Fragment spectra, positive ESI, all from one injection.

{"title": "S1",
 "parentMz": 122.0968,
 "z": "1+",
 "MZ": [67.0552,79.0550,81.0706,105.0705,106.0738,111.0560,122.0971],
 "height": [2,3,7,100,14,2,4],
 "assignment": ["","","C6H9+ (loss of C2H3N)","C8H9+ (loss of NH3)","","","C8H12N+ (precursor)"]}
Interpretation: Composition C8H12N+; not identified further. Observed at 16.2 min.

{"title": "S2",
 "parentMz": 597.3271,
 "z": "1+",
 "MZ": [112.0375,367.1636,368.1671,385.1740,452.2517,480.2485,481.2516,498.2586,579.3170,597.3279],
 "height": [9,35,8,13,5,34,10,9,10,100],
 "assignment": ["C3H7NNaO2+","C16H23N4O6+","","C16H25N4O7+","C21H37N2NaO7+•","C25H35N3NaO5+","","","C30H44N4NaO6+ (loss of H2O)","C30H46N4NaO7+ (precursor)"]}
Interpretation: Ion C30H46N4NaO7+, likely [M+Na]+ of C30H46N4O7; structure open. Observed at 16.2 min.

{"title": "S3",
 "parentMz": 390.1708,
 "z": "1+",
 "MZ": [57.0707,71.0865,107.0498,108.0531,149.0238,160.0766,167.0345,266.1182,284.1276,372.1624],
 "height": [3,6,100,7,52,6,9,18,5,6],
 "assignment": ["","C5H11+","C7H7O+","","C8H5O3+","C10H10NO+","C8H7O4+","C17H16NO2+","","C24H22NO3+ (loss of H2O)"]}
Interpretation: Ion formula probably C24H24NO4+. Observed at 16.7 min.

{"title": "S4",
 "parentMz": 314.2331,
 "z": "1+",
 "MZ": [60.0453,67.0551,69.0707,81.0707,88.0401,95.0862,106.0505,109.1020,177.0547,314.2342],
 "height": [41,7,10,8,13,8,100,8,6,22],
 "assignment": ["C2H6NO+","C5H7+","C5H9+","C6H9+","C3H6NO2+","C7H11+","C3H8NO3+","C8H13+","","C17H32NO4+ (precursor)"]}
Interpretation: Composition C17H32NO4+; not identified further. Class: Carboxylic acids and derivatives. Observed at 16.6 min.

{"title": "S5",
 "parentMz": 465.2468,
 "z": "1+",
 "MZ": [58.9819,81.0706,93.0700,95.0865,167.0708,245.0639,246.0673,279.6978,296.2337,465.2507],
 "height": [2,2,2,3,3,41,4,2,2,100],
 "assignment": ["","C6H9+","C7H9+","C7H11+","C9H11O3+","C8H14NaO7+","","","","C23H38NaO8+ (precursor)"]}
Interpretation: Ion C23H38NaO8+, likely [M+Na]+ of C23H38O8; structure open. Observed at 16.5 min.

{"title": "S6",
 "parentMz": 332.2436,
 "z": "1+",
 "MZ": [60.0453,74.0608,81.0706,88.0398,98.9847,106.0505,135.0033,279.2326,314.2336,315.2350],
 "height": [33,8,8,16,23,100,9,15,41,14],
 "assignment": ["C2H6NO+","C3H8NO+","C6H9+","C3H6NO2+","","C3H8NO3+","","","C17H32NO4+ (loss of H2O)",""]}
Interpretation: Ion C17H34NO5+, likely [M+H]+ of C17H33NO5; structure open. Observed at 16.5 min.

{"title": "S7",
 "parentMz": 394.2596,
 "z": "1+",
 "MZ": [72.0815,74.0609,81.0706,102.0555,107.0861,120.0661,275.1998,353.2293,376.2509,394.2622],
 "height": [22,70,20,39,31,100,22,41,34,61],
 "assignment": ["C4H10N+","C3H8NO+","C6H9+","C4H8NO2+","C8H11+","C4H10NO3+","","","C22H34NO4+ (loss of H2O)","C22H36NO5+ (precursor)"]}
Interpretation: Composition C22H36NO5+; not identified further. Observed at 16.2 min.

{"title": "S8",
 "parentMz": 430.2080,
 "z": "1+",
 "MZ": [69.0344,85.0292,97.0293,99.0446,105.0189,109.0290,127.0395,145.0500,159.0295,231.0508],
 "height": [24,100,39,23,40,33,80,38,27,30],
 "assignment": ["C4H5O+","C4H5O2+","C5H5O2+","C5H7O2+","C3H5O4+","C6H5O2+","C6H7O3+","C6H9O4+","C6H7O5+","C9H11O7+"]}
Interpretation: Ion C20H32NO9+, likely [M+NH4]+ of C20H28O9; structure open. Observed at 16.3 min.

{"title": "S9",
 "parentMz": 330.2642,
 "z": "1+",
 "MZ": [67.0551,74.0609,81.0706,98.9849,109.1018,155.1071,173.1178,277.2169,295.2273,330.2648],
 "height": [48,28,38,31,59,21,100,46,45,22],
 "assignment": ["C5H7+","","C6H9+","","C8H13+","C9H15O2+","C9H17O3+","C18H29O2+ (loss of 2 H2O + NH3)","","C18H36NO4+ (precursor)"]}
Interpretation: Composition C18H36NO4+; not identified further. Observed at 16.1 min.

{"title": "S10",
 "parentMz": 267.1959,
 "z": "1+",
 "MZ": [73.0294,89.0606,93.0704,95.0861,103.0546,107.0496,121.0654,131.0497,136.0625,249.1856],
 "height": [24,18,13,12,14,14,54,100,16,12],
 "assignment": ["C3H5O2+","","C7H9+","C7H11+","C8H7+","C7H7O+","C8H9O+","C9H7O+","","C16H25O2+ (loss of H2O)"]}
Interpretation: Composition C16H27O3+; not identified further. Observed at 16.3 min.

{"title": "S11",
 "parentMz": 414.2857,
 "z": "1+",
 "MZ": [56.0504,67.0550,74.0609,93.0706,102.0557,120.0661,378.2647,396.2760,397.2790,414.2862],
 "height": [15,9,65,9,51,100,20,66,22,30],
 "assignment": ["C3H6N+","C5H7+","C3H8NO+","C7H9+","C4H8NO2+","C4H10NO3+","","C22H38NO5+ (loss of H2O)","","C22H40NO6+ (precursor)"]}
Interpretation: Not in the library, but it fragments like FA 16:1 amide of homoserine offset by +58.0055 = +C2H2O2. Formula C22H39NO6, [M+H]+. The scaffold is a hypothesis. Observed at 16.8 min.

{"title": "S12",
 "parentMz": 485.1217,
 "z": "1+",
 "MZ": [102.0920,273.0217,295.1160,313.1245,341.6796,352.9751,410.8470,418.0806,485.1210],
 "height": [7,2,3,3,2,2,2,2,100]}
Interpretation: Unknown. Observed at 16.9 min.

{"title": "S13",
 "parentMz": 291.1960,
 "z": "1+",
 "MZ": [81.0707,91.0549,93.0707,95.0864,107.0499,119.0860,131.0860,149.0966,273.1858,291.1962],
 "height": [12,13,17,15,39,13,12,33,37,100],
 "assignment": ["C6H9+","C7H7+","C7H9+","C7H11+","C7H7O+","C9H11+","C10H11+","C10H13O+","C18H25O2+ (loss of H2O)","C18H27O3+ (precursor)"]}
Interpretation: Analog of FA 18:4;O; mass difference -2.0157, -H2. Ion C18H27O3+, neutral C18H26O3. Likely change: two fewer hydrogens (one more ring or double bond). The formula is firmer than the structure. Observed at 16.9 min.

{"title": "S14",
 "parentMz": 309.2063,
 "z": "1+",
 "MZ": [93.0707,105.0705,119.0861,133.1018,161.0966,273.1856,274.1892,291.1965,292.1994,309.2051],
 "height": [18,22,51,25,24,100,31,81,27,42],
 "assignment": ["C7H9+","C8H9+","C9H11+","C10H13+","C11H13O+","C18H25O2+ (loss of 2 H2O)","","C18H27O3+ (loss of H2O)","","C18H29O4+ (precursor)"]}
Interpretation: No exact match. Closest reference: FA 18:2;O3 ([M+H-H2O]+ 311.2217), shifted by -2.0157 (-H2). That gives C18H29O4+. Treat the relationship as a lead only. Observed at 16.2 min.

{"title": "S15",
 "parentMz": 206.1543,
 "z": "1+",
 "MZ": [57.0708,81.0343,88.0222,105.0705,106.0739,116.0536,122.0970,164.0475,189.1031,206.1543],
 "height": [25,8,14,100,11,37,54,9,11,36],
 "assignment": ["C4H9+","C5H5O+","","C8H9+","","","C8H12N+ (loss of C5H8O)","","","C13H20NO+ (precursor)"]}
Interpretation: Ion C13H20NO+, likely [M+H]+ of C13H19NO; structure open. Observed at 17.0 min.

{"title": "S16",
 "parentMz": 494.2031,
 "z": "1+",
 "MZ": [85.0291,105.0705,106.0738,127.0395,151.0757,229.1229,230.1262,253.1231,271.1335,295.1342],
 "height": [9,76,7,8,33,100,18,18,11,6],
 "assignment": ["C4H5O2+","C8H9+","","C6H7O3+","C9H11O2+","C15H17O2+","","C17H17O2+","C17H19O3+","C19H19O3+"]}
Interpretation: Ion C24H32NO10+, likely [M+NH4]+ of C24H28O10; structure open. Observed at 16.8 min.

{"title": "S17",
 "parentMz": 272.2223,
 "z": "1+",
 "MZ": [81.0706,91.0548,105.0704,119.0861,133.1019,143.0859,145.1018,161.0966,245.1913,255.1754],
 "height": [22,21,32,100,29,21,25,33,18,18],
 "assignment": ["C6H9+","C7H7+","C8H9+","C9H11+","C10H13+","C11H11+","C11H13+","","",""]}
Interpretation: Ion C15H30NO3+, likely [M+NH4]+ of C15H26O3; structure open. Observed at 16.2 min.

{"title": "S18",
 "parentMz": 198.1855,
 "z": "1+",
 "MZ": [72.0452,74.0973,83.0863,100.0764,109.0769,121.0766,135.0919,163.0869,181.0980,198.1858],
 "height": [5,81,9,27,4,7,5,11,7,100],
 "assignment": ["C3H6NO+","C4H12N+","C6H11+","C5H10NO+ (loss of C7H14)","","","","","","C12H24NO+ (precursor)"]}
Interpretation: Composition C12H24NO+; not identified further. Observed at 16.9 min.

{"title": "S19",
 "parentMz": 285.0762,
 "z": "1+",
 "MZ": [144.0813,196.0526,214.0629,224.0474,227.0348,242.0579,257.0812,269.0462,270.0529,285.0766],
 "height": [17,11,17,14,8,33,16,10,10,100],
 "assignment": ["","C13H8O2+•","C13H10O3+•","C14H8O3+•","C13H7O4+ (loss of C3H6O)","C14H10O4+•","","C15H9O5+ (loss of CH4)","C15H10O5+•","C16H13O5+ (precursor)"]}
Interpretation: Ion C16H13O5+, likely [M+H]+ of C16H12O5; structure open. Observed at 16.4 min.

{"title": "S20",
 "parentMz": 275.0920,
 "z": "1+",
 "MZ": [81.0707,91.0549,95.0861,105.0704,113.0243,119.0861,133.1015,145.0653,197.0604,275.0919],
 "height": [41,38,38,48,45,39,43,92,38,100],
 "assignment": ["C6H9+","C7H7+","C7H11+","C8H9+","C5H5O3+","C9H11+","","C10H9O+","C13H9O2+ (loss of C2H6O3)","C15H15O5+ (precursor)"]}
Interpretation: Composition C15H15O5+; not identified further. Observed at 16.8 min.

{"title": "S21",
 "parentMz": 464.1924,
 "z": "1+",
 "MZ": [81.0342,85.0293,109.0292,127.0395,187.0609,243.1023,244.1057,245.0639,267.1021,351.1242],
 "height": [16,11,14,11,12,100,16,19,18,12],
 "assignment": ["C5H5O+","C4H5O2+","C6H5O2+","C6H7O3+","C8H11O5+","C15H15O3+","","","C17H15O3+","C21H19O5+"]}
Interpretation: Ion C23H30NO9+, likely [M+NH4]+ of C23H26O9; structure open. Observed at 17.0 min.

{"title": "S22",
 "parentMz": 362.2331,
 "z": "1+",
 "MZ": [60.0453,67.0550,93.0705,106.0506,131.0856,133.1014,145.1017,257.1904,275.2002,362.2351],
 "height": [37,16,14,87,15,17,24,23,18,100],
 "assignment": ["C2H6NO+","C5H7+","C7H9+","C3H8NO3+","C10H11+","C10H13+","C11H13+","","","C21H32NO4+ (precursor)"]}
Interpretation: Composition C21H32NO4+; not identified further. Observed at 16.8 min.

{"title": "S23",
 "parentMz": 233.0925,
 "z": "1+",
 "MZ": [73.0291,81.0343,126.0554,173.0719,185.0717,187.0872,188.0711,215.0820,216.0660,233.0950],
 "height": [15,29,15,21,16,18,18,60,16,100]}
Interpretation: Unassigned. Observed at 16.7 min.

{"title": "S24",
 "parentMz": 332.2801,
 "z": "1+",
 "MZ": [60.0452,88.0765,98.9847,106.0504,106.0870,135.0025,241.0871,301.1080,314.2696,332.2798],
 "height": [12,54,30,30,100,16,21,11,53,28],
 "assignment": ["C2H6NO+","C4H10NO+","","C3H8NO3+","C4H12NO2+","","","","","C18H38NO4+ (precursor)"]}
Interpretation: Composition C18H38NO4+; not identified further. Observed at 16.7 min.

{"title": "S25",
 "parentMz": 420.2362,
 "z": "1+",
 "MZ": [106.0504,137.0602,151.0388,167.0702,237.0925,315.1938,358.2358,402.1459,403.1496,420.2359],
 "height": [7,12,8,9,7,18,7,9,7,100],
 "assignment": ["C3H8NO3+","C8H9O2+","C8H7O3+","","","C18H28NaO3+","","","","C21H35NNaO6+ (precursor)"]}
Interpretation: Ion C21H35NNaO6+, likely [M+Na]+ of C21H35NO6; structure open. Observed at 16.5 min.

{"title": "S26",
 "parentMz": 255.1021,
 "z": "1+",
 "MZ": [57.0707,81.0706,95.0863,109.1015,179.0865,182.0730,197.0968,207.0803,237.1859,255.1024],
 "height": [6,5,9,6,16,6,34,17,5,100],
 "assignment": ["C4H9+","C6H9+","","","C14H11+ (loss of C2H4O3)","C13H10O+•","C14H13O+ (loss of C2H2O2)","","","C16H15O3+ (precursor)"]}
Interpretation: Composition C16H15O3+; not identified further. Observed at 16.6 min.

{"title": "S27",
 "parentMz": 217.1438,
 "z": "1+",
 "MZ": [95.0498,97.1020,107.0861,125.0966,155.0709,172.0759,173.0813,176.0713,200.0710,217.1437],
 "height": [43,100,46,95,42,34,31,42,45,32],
 "assignment": ["C6H7O+","C7H13+","C8H11+","C8H13O+ (loss of C3H8O3)","C8H11O3+ (loss of C3H10O)","","C8H13O4+ (loss of C3H8)","","","C11H21O4+ (precursor)"]}
Interpretation: Ion C11H21O4+, likely [M+H]+ of C11H20O4; structure open. Observed at 17.0 min.
Possible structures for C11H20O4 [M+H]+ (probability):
- 0.10 Dimethyl azelate, COC(=O)CCCCCCCC(=O)OC
- 0.08 azelaic acid monoethyl ester, CCOC(=O)CCCCCCCC(=O)O
- 0.82 not listed

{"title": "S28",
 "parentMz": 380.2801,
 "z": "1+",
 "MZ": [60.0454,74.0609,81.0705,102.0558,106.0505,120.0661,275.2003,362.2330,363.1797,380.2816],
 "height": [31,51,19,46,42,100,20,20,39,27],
 "assignment": ["C2H6NO+","C3H8NO+","C6H9+","C4H8NO2+","C3H8NO3+","C4H10NO3+","","","","C22H38NO4+ (precursor)"]}
Interpretation: Ion C22H38NO4+, likely [M+H]+ of C22H37NO4; structure open. Observed at 16.6 min.

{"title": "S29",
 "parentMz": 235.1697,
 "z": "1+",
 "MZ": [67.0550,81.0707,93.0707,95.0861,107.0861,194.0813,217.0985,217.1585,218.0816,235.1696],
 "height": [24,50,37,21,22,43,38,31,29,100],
 "assignment": ["C5H7+","C6H9+","C7H9+","C7H11+","C8H11+","","","","","C15H23O2+ (precursor)"]}
Interpretation: Composition C15H23O2+; not identified further. Observed at 16.4 min.

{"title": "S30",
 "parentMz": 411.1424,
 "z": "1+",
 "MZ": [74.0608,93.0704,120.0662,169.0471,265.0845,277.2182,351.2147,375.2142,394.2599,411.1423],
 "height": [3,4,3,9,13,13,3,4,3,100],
 "assignment": ["","C7H9+","","C6H10NaO4+","C15H14NaO3+","","","","","C21H24NaO7+ (precursor)"]}
Interpretation: Ion C21H24NaO7+, likely [M+Na]+ of C21H24O7; structure open. Observed at 16.2 min.

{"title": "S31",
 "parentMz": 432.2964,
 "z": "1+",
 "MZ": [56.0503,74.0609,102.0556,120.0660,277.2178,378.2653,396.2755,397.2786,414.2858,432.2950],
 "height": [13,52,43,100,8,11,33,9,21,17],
 "assignment": ["C3H6N+","C3H8NO+","C4H8NO2+","C4H10NO3+","","C22H36NO4+ (loss of 3 H2O)","C22H38NO5+ (loss of 2 H2O)","","","C22H42NO7+ (precursor)"]}
Interpretation: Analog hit: 3-hydroxyhexadecanoyl homoserine | CCCCCCCCCCCCCC(O)CC(=O)NC(CCO)C(=O)O | [M+H]+ | delta +58.0055 | +C2H2O2. Formula C22H41NO7, [M+H]+. The formula is firmer than the structure. Observed at 16.8 min.

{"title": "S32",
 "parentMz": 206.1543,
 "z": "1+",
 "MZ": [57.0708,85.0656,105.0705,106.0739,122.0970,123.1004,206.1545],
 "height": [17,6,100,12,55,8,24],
 "assignment": ["C4H9+","C5H9O+","C8H9+","","C8H12N+ (loss of C5H8O)","","C13H20NO+ (precursor)"]}
Interpretation: Ion C13H20NO+, likely [M+H]+ of C13H19NO; structure open. Observed at 16.3 min.
Possible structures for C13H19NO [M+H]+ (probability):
- 0.19 N-(2-phenylethyl)pentanamide, CCCCC(=O)NCCc1ccccc1
- 0.19 3-methyl-n-(2-phenylethyl)butanamide, CC(C)CC(=O)NCCc1ccccc1
- 0.03 2-Methylbutyric acid 2-phenylethylamide, CCC(C)C(=O)NCCc1ccccc1
- 0.59 not listed

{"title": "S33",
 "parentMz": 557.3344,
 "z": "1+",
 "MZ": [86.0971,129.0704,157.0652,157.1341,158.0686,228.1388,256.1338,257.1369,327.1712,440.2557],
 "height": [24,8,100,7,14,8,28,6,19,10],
 "assignment": ["C5H12N+","C10H9+","C11H9O+","C8H17N2O+","","C15H18NO+","C16H18NO2+","","C19H23N2O3+","C25H34N3O4+"]}
Interpretation: Ion C30H45N4O6+, likely [M+H]+ of C30H44N4O6; structure open. Class: Carboxylic acids and derivatives. Observed at 16.2 min.
Possible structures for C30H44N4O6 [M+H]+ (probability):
- 0.30 Turnagainolide B, CCC(C)C1NC(=O)C(C)NC(=O)C(C(C)C)NC(=O)CC(C=Cc2ccccc2)OC(=O)C(C(C)C)NC1=O
- 0.08 CCC(C)C(NC(=O)C(C)NC(=O)C(NC(=O)C=CC=Cc1ccccc1)C(C)C)C(=O)NC(C(=O)O)C(C)C (in silico)
- 0.62 not listed

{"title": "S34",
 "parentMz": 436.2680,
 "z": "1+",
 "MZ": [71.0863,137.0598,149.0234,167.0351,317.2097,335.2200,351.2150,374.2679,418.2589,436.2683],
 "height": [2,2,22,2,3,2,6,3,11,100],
 "assignment": ["C5H11+","C8H9O2+","C8H5O3+","C8H7O4+","C18H30NaO3+","","","C21H37NNaO3+ (loss of CH2O3)","C22H37NNaO5+ (loss of H2O)","C22H39NNaO6+ (precursor)"]}
Interpretation: Ion C22H39NNaO6+, likely [M+Na]+ of C22H39NO6; structure open. Observed at 16.9 min.

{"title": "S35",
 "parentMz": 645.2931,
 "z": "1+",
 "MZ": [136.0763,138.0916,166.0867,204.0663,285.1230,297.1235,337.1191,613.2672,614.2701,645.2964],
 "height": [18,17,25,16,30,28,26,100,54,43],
 "assignment": ["C8H10NO+","C8H12NO+","C9H12NO2+","C11H10NO3+","C13H19NO6+•","","C19H17N2O4+","C34H37N4O7+ (loss of CH4O)","","C35H41N4O8+ (precursor)"]}
Interpretation: Ion C35H41N4O8+, likely [M+H]+ of C35H40N4O8; structure open. Class: Tetrapyrroles and derivatives. Observed at 16.2 min.
Possible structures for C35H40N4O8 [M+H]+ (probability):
- 0.30 C=CC1=C(C)C(Cc2[nH]c(C3c4[nH]c(Cc5[nH]c(C=O)c(C)c5CCO)c(C)c4C(=O)C3C(=O)OC)c(CCC(=O)O)c2C)NC1=O
- 0.70 not listed

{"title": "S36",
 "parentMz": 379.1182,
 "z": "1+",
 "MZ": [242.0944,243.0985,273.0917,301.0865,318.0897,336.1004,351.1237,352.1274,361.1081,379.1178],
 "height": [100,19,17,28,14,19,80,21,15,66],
 "assignment": ["C15H14O3+•","","C19H13O2+","","C20H14O4+•","C20H16O5+•","C21H19O5+ (loss of CO)","","C22H17O5+ (loss of H2O)","C22H19O6+ (precursor)"]}
Interpretation: Ion C22H19O6+, likely [M+H]+ of C22H18O6; structure open. Observed at 16.2 min.

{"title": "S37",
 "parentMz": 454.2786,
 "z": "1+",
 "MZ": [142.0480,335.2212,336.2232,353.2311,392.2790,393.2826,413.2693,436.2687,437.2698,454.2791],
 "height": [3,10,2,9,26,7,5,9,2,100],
 "assignment": ["C4H9NNaO3+","C18H32NaO4+","","C18H34NaO5+","C21H39NNaO4+ (loss of CH2O3)","","","C22H39NNaO6+ (loss of H2O)","","C22H41NNaO7+ (precursor)"]}
Interpretation: Ion C22H41NNaO7+, likely [M+Na]+ of C22H41NO7; structure open. Observed at 16.7 min.

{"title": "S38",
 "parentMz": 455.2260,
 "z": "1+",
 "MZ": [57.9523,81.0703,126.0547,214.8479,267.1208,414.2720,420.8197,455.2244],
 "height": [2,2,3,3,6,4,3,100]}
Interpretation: No confident match or formula. Observed at 17.0 min.

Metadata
Source: Cyrtopodium glutiniferum
Mass spectrometer: Q Exactive Plus
Preparation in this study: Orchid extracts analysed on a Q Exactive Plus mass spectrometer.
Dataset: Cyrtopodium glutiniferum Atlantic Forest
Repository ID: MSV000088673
